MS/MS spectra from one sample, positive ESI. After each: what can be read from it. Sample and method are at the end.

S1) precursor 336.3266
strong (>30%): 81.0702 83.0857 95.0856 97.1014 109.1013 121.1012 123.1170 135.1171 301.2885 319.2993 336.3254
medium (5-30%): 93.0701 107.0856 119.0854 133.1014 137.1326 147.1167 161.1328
C22H42NO+; most likely C22H41NO as [M+H]+. No structure assigned. Retention 1093 s.
Annotated peaks: 336.3254 precursor; 319.2993 C22H39O+; 301.2885 C22H37+; 161.1328 C12H17+; 147.1167 C11H15+; 137.1326 C10H17+; 135.1171 C10H15+; 133.1014 C10H13+; 123.1170 C9H15+; 121.1012 C9H13+; 119.0854 C9H11+; 109.1013 C8H13+; 107.0856 C8H11+; 97.1014 C7H13+; 95.0856 C7H11+; 93.0701 C7H9+; 83.0857 C6H11+; 81.0702 C6H9+

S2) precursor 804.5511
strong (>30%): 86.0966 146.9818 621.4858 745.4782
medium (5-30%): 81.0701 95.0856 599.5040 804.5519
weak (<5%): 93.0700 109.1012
Ion formula C44H80NNaO8P+; adduct and structure open. Retention 1094 s.
Annotated peaks: 804.5519 precursor; 745.4782 C41H71NaO8P+; 146.9818 C2H5NaO4P+; 109.1012 C8H13+; 95.0856 C7H11+; 93.0700 C7H9+; 86.0966 C5H12N+; 81.0701 C6H9+

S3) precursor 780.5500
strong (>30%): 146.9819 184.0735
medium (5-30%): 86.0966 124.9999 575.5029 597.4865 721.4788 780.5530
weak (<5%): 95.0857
Ion formula C42H80NNaO8P+; adduct and structure open. Likely class: Glycerophospholipids. Retention 1097 s.
Annotated peaks: 780.5530 precursor; 721.4788 C39H71NaO8P+; 146.9819 C2H5NaO4P+; 95.0857 C7H11+; 86.0966 C5H12N+

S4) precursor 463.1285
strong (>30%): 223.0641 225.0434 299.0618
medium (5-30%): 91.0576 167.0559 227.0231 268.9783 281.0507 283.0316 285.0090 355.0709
Ion formula C23H22F3N2O3S+; adduct and structure open. Retention 1102 s.
Annotated peaks: 299.0618 C16H9F2N2O2+; 91.0576 C4H11S+

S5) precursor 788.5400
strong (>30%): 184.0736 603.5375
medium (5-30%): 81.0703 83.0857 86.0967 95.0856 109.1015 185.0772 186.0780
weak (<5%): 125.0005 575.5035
phosphatidylserine; PS 36:2; C42H78NO10P; [M+H]+. Only the total of carbons and double bonds is known. Retention 1108 s.
Annotated peaks: 603.5375 C39H71O4+; 575.5035 C37H67O4+; 109.1015 C8H13+; 95.0856 C7H11+; 83.0857 C6H11+; 81.0703 C6H9+

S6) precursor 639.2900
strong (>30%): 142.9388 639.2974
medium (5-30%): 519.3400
No confident match or formula. Retention 1116 s.

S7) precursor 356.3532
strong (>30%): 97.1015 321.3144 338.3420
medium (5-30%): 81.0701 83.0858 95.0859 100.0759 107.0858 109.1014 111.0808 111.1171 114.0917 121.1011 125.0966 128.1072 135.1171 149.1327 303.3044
Ion formula C22H46NO2+; adduct and structure open. Likely class: Fatty Acyls. Retention 1123 s.
Annotated peaks: 338.3420 C22H44NO+; 321.3144 C22H41O+; 303.3044 C22H39+; 149.1327 C11H17+; 135.1171 C10H15+; 128.1072 C7H14NO+; 125.0966 C8H13O+; 121.1011 C9H13+; 114.0917 C6H12NO+; 111.1171 C8H15+; 111.0808 C7H11O+; 109.1014 C8H13+; 107.0858 C8H11+; 100.0759 C5H10NO+; 97.1015 C7H13+; 95.0859 C7H11+; 83.0858 C6H11+; 81.0701 C6H9+

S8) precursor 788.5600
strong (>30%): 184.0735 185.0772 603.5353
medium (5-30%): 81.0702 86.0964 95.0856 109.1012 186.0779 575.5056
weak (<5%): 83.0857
[M+H]+ of PC O-38:8, C46H78NO7P (rule-based lipid annotation). Sum composition; the individual chains are not resolved. Retention 1131 s.
Annotated peaks: 603.5353 C39H71O4+; 575.5056 C37H67O4+; 184.0735 C5H15NO4P+; 109.1012 C8H13+; 95.0856 C7H11+; 86.0964 C5H12N+; 83.0857 C6H11+; 81.0702 C6H9+

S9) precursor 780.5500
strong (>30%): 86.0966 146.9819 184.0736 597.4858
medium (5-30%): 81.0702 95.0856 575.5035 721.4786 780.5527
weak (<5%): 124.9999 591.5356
Ion formula C42H80NNaO8P+; adduct and structure open. Likely class: Glycerophospholipids. Retention 1134 s.
Annotated peaks: 780.5527 precursor; 721.4786 C39H71NaO8P+; 146.9819 C2H5NaO4P+; 95.0856 C7H11+; 86.0966 C5H12N+; 81.0702 C6H9+

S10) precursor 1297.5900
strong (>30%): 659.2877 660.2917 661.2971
No confident match or formula. Retention 1146 s.

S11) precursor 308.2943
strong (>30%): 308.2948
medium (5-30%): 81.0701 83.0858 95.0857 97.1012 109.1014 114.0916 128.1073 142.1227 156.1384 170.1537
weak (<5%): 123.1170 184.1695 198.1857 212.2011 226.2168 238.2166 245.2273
C20H38NO+; most likely C20H37NO as [M+H]+. No structure assigned. Likely class: Fatty Acyls. Retention 1147 s.
Annotated peaks: 308.2948 precursor; 245.2273 C18H29+; 238.2166 C15H28NO+; 226.2168 C14H28NO+; 212.2011 C13H26NO+; 198.1857 C12H24NO+; 184.1695 C11H22NO+; 170.1537 C10H20NO+; 156.1384 C9H18NO+; 142.1227 C8H16NO+; 128.1073 C7H14NO+; 123.1170 C9H15+; 114.0916 C6H12NO+; 109.1014 C8H13+; 97.1012 C7H13+; 95.0857 C7H11+; 83.0858 C6H11+; 81.0701 C6H9+

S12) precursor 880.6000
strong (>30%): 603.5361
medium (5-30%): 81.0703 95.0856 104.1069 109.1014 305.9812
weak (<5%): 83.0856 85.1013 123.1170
C45H87NO13P+; most likely C45H83O13P as [M+NH4]+. No structure assigned. Likely class: Glycerophospholipids. Retention 1158 s.
Annotated peaks: 603.5361 C39H71O4+; 123.1170 C9H15+; 109.1014 C8H13+; 95.0856 C7H11+; 85.1013 C6H13+; 83.0856 C6H11+; 81.0703 C6H9+

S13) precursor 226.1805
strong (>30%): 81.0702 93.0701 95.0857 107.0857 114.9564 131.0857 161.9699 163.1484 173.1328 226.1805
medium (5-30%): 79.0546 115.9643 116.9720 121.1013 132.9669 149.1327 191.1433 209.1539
Ion formula probably C13H24NO2+. Retention 1159 s.
Annotated peaks: 226.1805 precursor; 209.1539 C13H21O2+; 191.1433 C13H19O+; 173.1328 C13H17+; 163.1484 C12H19+; 149.1327 C11H17+; 131.0857 C10H11+; 121.1013 C9H13+; 107.0857 C8H11+; 95.0857 C7H11+; 93.0701 C7H9+; 81.0702 C6H9+; 79.0546 C6H7+

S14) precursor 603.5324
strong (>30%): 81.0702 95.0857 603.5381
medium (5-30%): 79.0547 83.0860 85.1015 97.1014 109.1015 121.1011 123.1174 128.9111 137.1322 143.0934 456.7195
C39H71O4+; most likely C39H72O5 as [M+H-H2O]+. No structure assigned. Likely class: Glycerolipids. Retention 1163 s.
Annotated peaks: 603.5381 precursor; 137.1322 C10H17+; 123.1174 C9H15+; 121.1011 C9H13+; 109.1015 C8H13+; 97.1014 C7H13+; 95.0857 C7H11+; 85.1015 C6H13+; 83.0860 C6H11+; 81.0702 C6H9+; 79.0547 C6H7+

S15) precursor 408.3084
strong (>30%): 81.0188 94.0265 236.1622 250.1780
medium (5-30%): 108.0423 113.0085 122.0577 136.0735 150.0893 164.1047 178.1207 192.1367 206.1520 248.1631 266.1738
Unknown. Retention 1169 s.

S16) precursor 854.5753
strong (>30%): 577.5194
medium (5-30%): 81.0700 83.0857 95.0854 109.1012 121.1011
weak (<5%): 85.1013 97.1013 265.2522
Fragments are those of a phosphatidylinositol. Mass fits PI 34:1, C43H81O13P, as [M+NH4]+. Only the total of carbons and double bonds is known. Retention 1176 s.
Annotated peaks: 577.5194 C37H69O4+; 265.2522 C18H33O+; 121.1011 C9H13+; 109.1012 C8H13+; 97.1013 C7H13+; 95.0854 C7H11+; 85.1013 C6H13+; 83.0857 C6H11+; 81.0700 C6H9+

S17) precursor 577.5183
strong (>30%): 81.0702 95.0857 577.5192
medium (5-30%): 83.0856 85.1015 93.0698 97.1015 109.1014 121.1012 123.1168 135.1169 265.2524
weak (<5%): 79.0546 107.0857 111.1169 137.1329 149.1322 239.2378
Ion formula C37H69O4+; adduct and structure open. Retention 1177 s.
Annotated peaks: 577.5192 precursor; 265.2524 C18H33O+; 239.2378 C16H31O+; 149.1322 C11H17+; 137.1329 C10H17+; 135.1169 C10H15+; 123.1168 C9H15+; 121.1012 C9H13+; 111.1169 C8H15+; 109.1014 C8H13+; 107.0857 C8H11+; 97.1015 C7H13+; 95.0857 C7H11+; 93.0698 C7H9+; 85.1015 C6H13+; 83.0856 C6H11+; 81.0702 C6H9+; 79.0546 C6H7+

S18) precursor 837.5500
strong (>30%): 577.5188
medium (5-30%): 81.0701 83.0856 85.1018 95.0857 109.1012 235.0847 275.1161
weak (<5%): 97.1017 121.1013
C43H82O13P+; most likely C43H81O13P as [M+H]+. No structure assigned. Likely class: Glycerophospholipids. Retention 1178 s.
Annotated peaks: 577.5188 C37H69O4+; 121.1013 C9H13+; 109.1012 C8H13+; 97.1017 C7H13+; 95.0857 C7H11+; 85.1018 C6H13+; 83.0856 C6H11+; 81.0701 C6H9+

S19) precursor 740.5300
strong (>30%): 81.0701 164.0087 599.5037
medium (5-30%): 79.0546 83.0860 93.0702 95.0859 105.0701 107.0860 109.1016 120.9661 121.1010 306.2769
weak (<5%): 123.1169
Ion formula C41H75NO8P+; adduct and structure open. Likely class: Glycerophospholipids. Retention 1186 s.
Annotated peaks: 599.5037 C39H67O4+; 123.1169 C9H15+; 121.1010 C9H13+; 109.1016 C8H13+; 107.0860 C8H11+; 105.0701 C8H9+; 95.0859 C7H11+; 93.0702 C7H9+; 83.0860 C6H11+; 81.0701 C6H9+; 79.0546 C6H7+

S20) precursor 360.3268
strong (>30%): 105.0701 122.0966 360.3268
C24H42NO+; most likely C24H41NO as [M+H]+. No structure assigned. Likely class: Fatty Acyls. Retention 1189 s.
Chance of each structure for C24H41NO [M+H]+: C16 0 N-Acyl 2-phenylethylamine, CCCCCCCCCCCCCCCC(=O)NCCc1ccccc1: 0.30; none of these: 0.70
Annotated peaks: 360.3268 precursor; 122.0966 C8H12N+; 105.0701 C8H9+

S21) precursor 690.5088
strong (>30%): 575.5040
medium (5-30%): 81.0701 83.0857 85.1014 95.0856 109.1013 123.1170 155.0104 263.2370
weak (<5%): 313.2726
Ion formula C37H73NO8P+; adduct and structure open. Likely class: Glycerophospholipids. Retention 1194 s.
Annotated peaks: 313.2726 C19H37O3+; 263.2370 C18H31O+; 155.0104 C3H8O5P+; 123.1170 C9H15+; 109.1013 C8H13+; 95.0856 C7H11+; 85.1014 C6H13+; 83.0857 C6H11+; 81.0701 C6H9+

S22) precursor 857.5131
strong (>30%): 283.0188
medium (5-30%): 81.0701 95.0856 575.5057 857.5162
C43H79NaO13P+; most likely C43H79O13P as [M+Na]+. No structure assigned. Likely class: Glycerophospholipids. Retention 1217 s.
Annotated peaks: 857.5162 precursor; 283.0188 C6H13NaO9P+; 95.0856 C7H11+; 81.0701 C6H9+

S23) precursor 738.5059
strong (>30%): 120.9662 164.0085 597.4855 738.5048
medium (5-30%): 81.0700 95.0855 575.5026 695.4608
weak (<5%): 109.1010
C39H74NNaO8P+; most likely C39H74NO8P as [M+Na]+. No structure assigned. Likely class: Glycerophospholipids. Retention 1221 s.
Annotated peaks: 738.5048 precursor; 695.4608 C37H69NaO8P+; 597.4855 C37H66NaO4+; 164.0085 C2H8NNaO4P+; 109.1010 C8H13+; 95.0855 C7H11+; 81.0700 C6H9+

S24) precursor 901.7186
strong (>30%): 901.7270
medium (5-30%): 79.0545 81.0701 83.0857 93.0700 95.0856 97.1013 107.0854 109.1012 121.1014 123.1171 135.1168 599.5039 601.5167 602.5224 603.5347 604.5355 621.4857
Ion formula probably C57H98NaO6+. Retention 1280 s.
Annotated peaks: 901.7270 precursor; 135.1168 C10H15+; 123.1171 C9H15+; 121.1014 C9H13+; 109.1012 C8H13+; 107.0854 C8H11+; 97.1013 C7H13+; 95.0856 C7H11+; 93.0700 C7H9+; 83.0857 C6H11+; 81.0701 C6H9+; 79.0545 C6H7+

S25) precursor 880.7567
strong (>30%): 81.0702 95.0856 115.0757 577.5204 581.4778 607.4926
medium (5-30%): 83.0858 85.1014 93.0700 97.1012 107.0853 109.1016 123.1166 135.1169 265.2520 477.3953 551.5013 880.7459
C53H102NO8+; most likely C53H98O8 as [M+NH4]+. No structure assigned. Likely class: Glycerolipids. Retention 1283 s.
Annotated peaks: 607.4926 C37H67O6+; 581.4778 C35H65O6+; 577.5204 C37H69O4+; 551.5013 C35H67O4+; 477.3953 C30H53O4+; 265.2520 C18H33O+; 135.1169 C10H15+; 123.1166 C9H15+; 115.0757 C6H11O2+; 109.1016 C8H13+; 107.0853 C8H11+; 97.1012 C7H13+; 95.0856 C7H11+; 93.0700 C7H9+; 85.1014 C6H13+; 83.0858 C6H11+; 81.0702 C6H9+

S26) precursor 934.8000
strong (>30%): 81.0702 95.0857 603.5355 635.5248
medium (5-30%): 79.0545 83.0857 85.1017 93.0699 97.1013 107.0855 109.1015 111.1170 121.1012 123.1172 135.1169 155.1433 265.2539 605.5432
C57H108NO8+; most likely C57H104O8 as [M+NH4]+. No structure assigned. Likely class: Glycerolipids. Retention 1286 s.
Chance of each structure for C57H104O8 [M+NH4]+: CCCCCCCCC=CCCCCCCCC(=O)OCC(COC(=O)CCCCCCCOC(=O)CCCCCCCCC)OC(=O)CCCCCCCC=CCCCCCCCC (in silico): 0.13; none of these: 0.87
Annotated peaks: 635.5248 C39H71O6+; 603.5355 C39H71O4+; 265.2539 C18H33O+; 155.1433 C10H19O+; 135.1169 C10H15+; 123.1172 C9H15+; 121.1012 C9H13+; 111.1170 C8H15+; 109.1015 C8H13+; 107.0855 C8H11+; 97.1013 C7H13+; 95.0857 C7H11+; 93.0699 C7H9+; 85.1017 C6H13+; 83.0857 C6H11+; 81.0702 C6H9+; 79.0545 C6H7+

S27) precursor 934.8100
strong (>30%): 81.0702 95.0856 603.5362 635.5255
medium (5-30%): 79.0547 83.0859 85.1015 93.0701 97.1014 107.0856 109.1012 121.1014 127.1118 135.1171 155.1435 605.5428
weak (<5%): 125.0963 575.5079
C57H108NO8+; most likely C57H104O8 as [M+NH4]+. No structure assigned. Likely class: Glycerolipids. Retention 1304 s.
Chance of each structure for C57H104O8 [M+NH4]+: CCCCCCCCC=CCCCCCCCC(=O)OCC(COC(=O)CCCCCCCOC(=O)CCCCCCCCC)OC(=O)CCCCCCCC=CCCCCCCCC (in silico): 0.13; none of these: 0.87
Annotated peaks: 635.5255 C39H71O6+; 603.5362 C39H71O4+; 575.5079 C37H67O4+; 155.1435 C10H19O+; 135.1171 C10H15+; 127.1118 C8H15O+; 125.0963 C8H13O+; 121.1014 C9H13+; 109.1012 C8H13+; 107.0856 C8H11+; 97.1014 C7H13+; 95.0856 C7H11+; 93.0701 C7H9+; 85.1015 C6H13+; 83.0859 C6H11+; 81.0702 C6H9+; 79.0547 C6H7+

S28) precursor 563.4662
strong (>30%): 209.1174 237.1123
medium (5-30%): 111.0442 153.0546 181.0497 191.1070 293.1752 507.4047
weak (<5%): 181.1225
C35H63O5+; most likely C35H62O5 as [M+H]+. No structure assigned. Retention 1311 s.
Annotated peaks: 507.4047 C31H55O5+; 293.1752 C17H25O4+; 237.1123 C13H17O4+; 209.1174 C12H17O3+; 191.1070 C12H15O2+; 181.1225 C11H17O2+; 181.0497 C9H9O4+; 153.0546 C8H9O3+; 111.0442 C6H7O2+

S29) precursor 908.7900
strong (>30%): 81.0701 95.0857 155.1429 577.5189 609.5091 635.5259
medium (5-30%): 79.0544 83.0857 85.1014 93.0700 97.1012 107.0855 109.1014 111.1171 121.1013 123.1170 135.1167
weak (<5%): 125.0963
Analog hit: TG 51:1 | [M+NH4]+ | delta +43.9898 | +CO2. So [M+NH4]+ of C55H102O8. The formula is firmer than the structure. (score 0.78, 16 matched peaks). Retention 1334 s.
Annotated peaks: 635.5259 C39H71O6+; 609.5091 C37H69O6+; 577.5189 C37H69O4+; 135.1167 C10H15+; 123.1170 C9H15+; 121.1013 C9H13+; 111.1171 C8H15+; 109.1014 C8H13+; 97.1012 C7H13+; 95.0857 C7H11+; 85.1014 C6H13+; 83.0857 C6H11+; 81.0701 C6H9+

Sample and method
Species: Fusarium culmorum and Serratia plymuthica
Instrument: Q-Exactive
Preparation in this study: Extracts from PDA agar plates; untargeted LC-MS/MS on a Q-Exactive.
Medium: PDA agar
Treatment: co-culture interaction zone
Study: Fusarium - Serratia Interaction
